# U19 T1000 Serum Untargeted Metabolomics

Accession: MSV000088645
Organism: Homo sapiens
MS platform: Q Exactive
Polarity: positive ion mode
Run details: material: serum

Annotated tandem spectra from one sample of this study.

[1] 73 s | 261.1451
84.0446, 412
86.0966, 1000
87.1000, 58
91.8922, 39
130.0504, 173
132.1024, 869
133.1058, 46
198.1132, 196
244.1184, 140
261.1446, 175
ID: Neutral formula C11H20N2O5 ([M+H]+); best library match gamma-Glutamylleucine, SMILES CC(C)CC(NC(=O)CCC(N)C(=O)O)C(=O)O. Regioisomers cannot be ruled out by MS2. Belongs to Carboxylic acids and derivatives.

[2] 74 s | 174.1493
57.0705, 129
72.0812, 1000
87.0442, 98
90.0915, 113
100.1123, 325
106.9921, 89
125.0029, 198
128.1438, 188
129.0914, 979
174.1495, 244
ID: C9H20NO2+; most likely C9H19NO2 as [M+H]+. No structure assigned.
Candidates for C9H19NO2 [M+H]+, with the chance of each: 9% 2-(dimethylamino)ethyl 3-methylbutanoate, CC(C)CC(=O)OCCN(C)C; 5% 2-(dimethylamino)ethyl 2-methylbutanoate, CCC(C)C(=O)OCCN(C)C; 4% 2-(ethylamino)ethyl 3-methylbutanoate, CCNCCOC(=O)CC(C)C; 4% 1-(dimethylamino)ethyl pentanoate, CCCCC(=O)OC(C)N(C)C; 78% none of these

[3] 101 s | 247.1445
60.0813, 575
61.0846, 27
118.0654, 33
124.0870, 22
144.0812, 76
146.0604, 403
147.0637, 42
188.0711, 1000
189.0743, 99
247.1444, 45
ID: C14H18N2O2, seen as [M+H]+. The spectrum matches Hypaphorine, C[N+](C)(C)C(Cc1c[nH]c2ccccc12)C(=O)[O-] (MSI level 2). Regioisomers cannot be ruled out by MS2. Class: Carboxylic acids and derivatives.

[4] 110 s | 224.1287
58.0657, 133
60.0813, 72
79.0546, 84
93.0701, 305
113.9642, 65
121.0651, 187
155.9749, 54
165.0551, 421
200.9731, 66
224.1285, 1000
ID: The ion is C12H18NO3+.

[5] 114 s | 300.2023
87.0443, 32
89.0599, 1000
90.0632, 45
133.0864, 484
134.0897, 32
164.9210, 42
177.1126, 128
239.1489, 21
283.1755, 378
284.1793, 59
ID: [M+NH4]+ of C12H26O7: Hexaethylene glycol, OCCOCCOCCOCCOCCOCCO. Likely class: Organooxygen compounds.
Candidates for C12H26O7 [M+NH4]+, with the chance of each: 93% Hexaethylene glycol, OCCOCCOCCOCCOCCOCCO; 7% none of these

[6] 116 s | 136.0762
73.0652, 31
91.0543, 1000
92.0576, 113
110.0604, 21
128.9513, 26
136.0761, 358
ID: The ion is C8H10NO+. Likely class: Benzene and substituted derivatives.

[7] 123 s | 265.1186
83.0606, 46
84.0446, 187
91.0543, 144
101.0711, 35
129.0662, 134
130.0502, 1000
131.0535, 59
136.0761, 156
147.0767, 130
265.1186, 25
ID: [M+H]+, C13H16N2O4, C(=N)(O)CCC(N=C(O)Cc1ccccc1)C(=O)O, Phenylacetylglutamine [level 2] Regioisomers cannot be ruled out by MS2. Class: Organic acids and derivatives > Carboxylic acids and derivatives.

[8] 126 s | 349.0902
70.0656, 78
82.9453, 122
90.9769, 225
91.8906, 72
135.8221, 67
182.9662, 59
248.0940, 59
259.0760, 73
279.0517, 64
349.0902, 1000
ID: Not annotated.

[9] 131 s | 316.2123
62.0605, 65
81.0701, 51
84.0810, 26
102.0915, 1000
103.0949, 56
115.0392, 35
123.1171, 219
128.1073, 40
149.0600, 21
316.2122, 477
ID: C16H30NO5+; most likely C16H29NO5 as [M+H]+. No structure assigned. Likely class: Fatty Acyls.
Candidates for C16H29NO5 [M+H]+, with the chance of each: 11% COC(=O)CCC(=O)OCCN1C(C)(C)CC(O)CC1(C)C; 3% CC1(C)CC(OC(=O)CCCC(=O)O)CC(C)(C)N1CCO (in silico); 3% COC(=O)CCC(=O)OC1CC(C)(C)N(CCO)C(C)(C)C1 (in silico); 83% none of these

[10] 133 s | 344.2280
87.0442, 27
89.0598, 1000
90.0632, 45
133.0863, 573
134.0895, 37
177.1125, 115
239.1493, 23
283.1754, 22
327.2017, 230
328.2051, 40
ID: [M+NH4]+ of C14H30O8: heptaethylene glycol, OCCOCCOCCOCCOCCOCCOCCO. Likely class: Organooxygen compounds.
Candidates for C14H30O8 [M+NH4]+, with the chance of each: 96% heptaethylene glycol, OCCOCCOCCOCCOCCOCCOCCO; 4% none of these

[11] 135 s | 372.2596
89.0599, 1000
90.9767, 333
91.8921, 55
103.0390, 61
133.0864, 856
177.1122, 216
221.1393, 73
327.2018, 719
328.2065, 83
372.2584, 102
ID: C16H38NO8+; most likely C16H34O8 as [M+NH4]+. No structure assigned. Likely class: Organooxygen compounds.
Candidates for C16H34O8 [M+NH4]+, with the chance of each: 20% CCOCCOCCOCCOCCOCCOCCOCCO; 80% none of these

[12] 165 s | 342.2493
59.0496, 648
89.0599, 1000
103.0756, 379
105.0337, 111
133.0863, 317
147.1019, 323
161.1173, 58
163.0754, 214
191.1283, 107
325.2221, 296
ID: C15H36NO7+; most likely C15H32O7 as [M+NH4]+. No structure assigned. Likely class: Organooxygen compounds.
Candidates for C15H32O7 [M+NH4]+, with the chance of each: 11% CCOCCOCCOCCOCCOCCOCCOC; 8% COCCOCCCOCCOCCOCCOCCOC (in silico); 3% OCCCOCCCOCCCOCCOCCOCCO (in silico); 78% none of these

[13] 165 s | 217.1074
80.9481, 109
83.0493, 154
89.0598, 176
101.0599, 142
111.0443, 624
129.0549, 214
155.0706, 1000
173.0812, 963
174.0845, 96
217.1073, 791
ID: The ion is C10H17O5+.

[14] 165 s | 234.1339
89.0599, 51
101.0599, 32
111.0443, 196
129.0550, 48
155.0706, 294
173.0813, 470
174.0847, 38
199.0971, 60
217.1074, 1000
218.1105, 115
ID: The ion is C10H20NO5+.

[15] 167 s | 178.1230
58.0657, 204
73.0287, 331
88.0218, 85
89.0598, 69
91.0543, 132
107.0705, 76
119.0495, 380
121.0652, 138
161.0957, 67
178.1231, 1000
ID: The ion is C11H16NO+.
Candidates for C11H16NO [M]+, with the chance of each: 26% trimethyl(phenacyl)azanium, C[N+](C)(C)CC(=O)c1ccccc1; 20% (2-formylphenyl)methyl-trimethylazanium, C[N+](C)(C)Cc1ccccc1C=O; 13% (3-formylphenyl)methyl-trimethylazanium, C[N+](C)(C)Cc1cccc(C=O)c1; 12% [(E)-2-(4-hydroxyphenyl)ethenyl]-trimethylazanium, C[N+](C)(C)C=Cc1ccc(O)cc1; 5% (4-formylphenyl)methyl-trimethylazanium, C[N+](C)(C)Cc1ccc(C=O)cc1; 24% none of these

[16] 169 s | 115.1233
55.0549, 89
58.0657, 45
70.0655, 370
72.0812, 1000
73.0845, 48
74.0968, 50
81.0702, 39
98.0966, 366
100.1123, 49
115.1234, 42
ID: C6H15N2+; most likely C6H14N2 as [M+H]+. No structure assigned.
Candidates for C6H14N2 [M+H]+, with the chance of each: 11% 2-(butylideneamino)ethanamine, CCCC=NCCN; 3% 2,3-dimethylpiperazine, CC1NCCNC1C; 86% none of these

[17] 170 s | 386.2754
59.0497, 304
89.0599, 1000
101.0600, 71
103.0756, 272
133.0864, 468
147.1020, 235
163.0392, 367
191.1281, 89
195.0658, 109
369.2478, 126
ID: C17H40NO8+; most likely C17H36O8 as [M+NH4]+. No structure assigned. Likely class: Organooxygen compounds.

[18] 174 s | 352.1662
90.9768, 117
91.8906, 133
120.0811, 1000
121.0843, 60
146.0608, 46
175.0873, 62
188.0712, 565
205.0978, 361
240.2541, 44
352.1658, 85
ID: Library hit: H-phe-trp-oh; C20H21N3O3; [M+H]+; NC(Cc1ccccc1)C(=O)NC(Cc1c[nH]c2ccccc12)C(=O)O. Class: Carboxylic acids and derivatives.

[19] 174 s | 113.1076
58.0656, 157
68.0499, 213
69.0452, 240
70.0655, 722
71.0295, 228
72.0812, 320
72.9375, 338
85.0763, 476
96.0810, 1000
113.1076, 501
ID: The ion is C6H13N2+.

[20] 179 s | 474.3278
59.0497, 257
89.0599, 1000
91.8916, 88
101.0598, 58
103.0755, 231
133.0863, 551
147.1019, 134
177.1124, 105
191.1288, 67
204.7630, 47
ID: C21H48NO10+; most likely C21H44O10 as [M+NH4]+. No structure assigned. Likely class: Organooxygen compounds.
Candidates for C21H44O10 [M+NH4]+, with the chance of each: 12% CCOCCOCCOCCOCCOCCOCCOCCOCCOCCOC; 88% none of these

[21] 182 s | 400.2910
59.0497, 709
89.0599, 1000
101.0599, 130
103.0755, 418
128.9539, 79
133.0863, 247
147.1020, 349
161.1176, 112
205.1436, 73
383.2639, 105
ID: C18H42NO8+; most likely C18H38O8 as [M+NH4]+. No structure assigned. Likely class: Organooxygen compounds.

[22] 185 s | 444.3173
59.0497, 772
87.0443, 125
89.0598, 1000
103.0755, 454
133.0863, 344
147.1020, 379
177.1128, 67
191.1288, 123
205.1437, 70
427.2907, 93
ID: C20H46NO9+; most likely C20H42O9 as [M+NH4]+. No structure assigned. Likely class: Organooxygen compounds.

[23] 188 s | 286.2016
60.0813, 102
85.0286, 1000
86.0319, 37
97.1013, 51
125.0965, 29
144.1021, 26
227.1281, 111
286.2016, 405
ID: The ion is C15H28NO4+. Likely class: Fatty Acyls.

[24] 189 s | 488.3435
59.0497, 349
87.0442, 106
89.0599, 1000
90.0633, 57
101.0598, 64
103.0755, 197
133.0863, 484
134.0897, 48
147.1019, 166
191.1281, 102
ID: C22H50NO10+; most likely C22H46O10 as [M+NH4]+. No structure assigned. Likely class: Organooxygen compounds.
Candidates for C22H46O10 [M+NH4]+, with the chance of each: 28% CCCOCCOCCOCCOCCOCCOCCOCCOCCOCCOC; 11% COCCOCCOCCOCCOCCOCCOCCOCCOCCOC(C)C; 61% none of these

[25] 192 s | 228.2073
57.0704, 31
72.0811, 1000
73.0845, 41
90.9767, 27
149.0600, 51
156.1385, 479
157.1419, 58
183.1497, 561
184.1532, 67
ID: The ion is C12H26N3O+.

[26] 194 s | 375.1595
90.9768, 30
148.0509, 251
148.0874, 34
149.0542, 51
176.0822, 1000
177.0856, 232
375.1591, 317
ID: Not annotated.

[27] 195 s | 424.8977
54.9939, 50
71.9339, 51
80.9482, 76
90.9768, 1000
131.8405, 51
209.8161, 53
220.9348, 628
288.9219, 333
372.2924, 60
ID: Unassigned.

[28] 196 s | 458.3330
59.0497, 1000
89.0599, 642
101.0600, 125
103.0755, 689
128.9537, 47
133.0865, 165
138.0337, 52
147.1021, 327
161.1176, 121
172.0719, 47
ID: C21H48NO9+; most likely C21H44O9 as [M+NH4]+. No structure assigned. Likely class: Organooxygen compounds.
Candidates for C21H44O9 [M+NH4]+, with the chance of each: 17% CCCCOCCOCCOCCOCCOCCOCCOCCOCCOC; 83% none of these

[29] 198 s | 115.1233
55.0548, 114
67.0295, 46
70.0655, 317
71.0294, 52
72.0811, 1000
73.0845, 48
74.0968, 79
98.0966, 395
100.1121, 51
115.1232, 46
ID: C6H15N2+; most likely C6H14N2 as [M+H]+. No structure assigned.
Candidates for C6H14N2 [M+H]+, with the chance of each: 12% 2-(butylideneamino)ethanamine, CCCC=NCCN; 3% 2,3-dimethylpiperazine, CC1NCCNC1C; 85% none of these

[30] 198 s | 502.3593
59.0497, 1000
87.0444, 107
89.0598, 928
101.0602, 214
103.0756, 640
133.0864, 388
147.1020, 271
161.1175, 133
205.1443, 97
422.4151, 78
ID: C23H52NO10+; most likely C23H48O10 as [M+NH4]+. No structure assigned. Likely class: Organooxygen compounds.
Candidates for C23H48O10 [M+NH4]+, with the chance of each: 20% CCCCOCCOCCOCCOCCOCCOCCOCCOCCOCCOC; 80% none of these
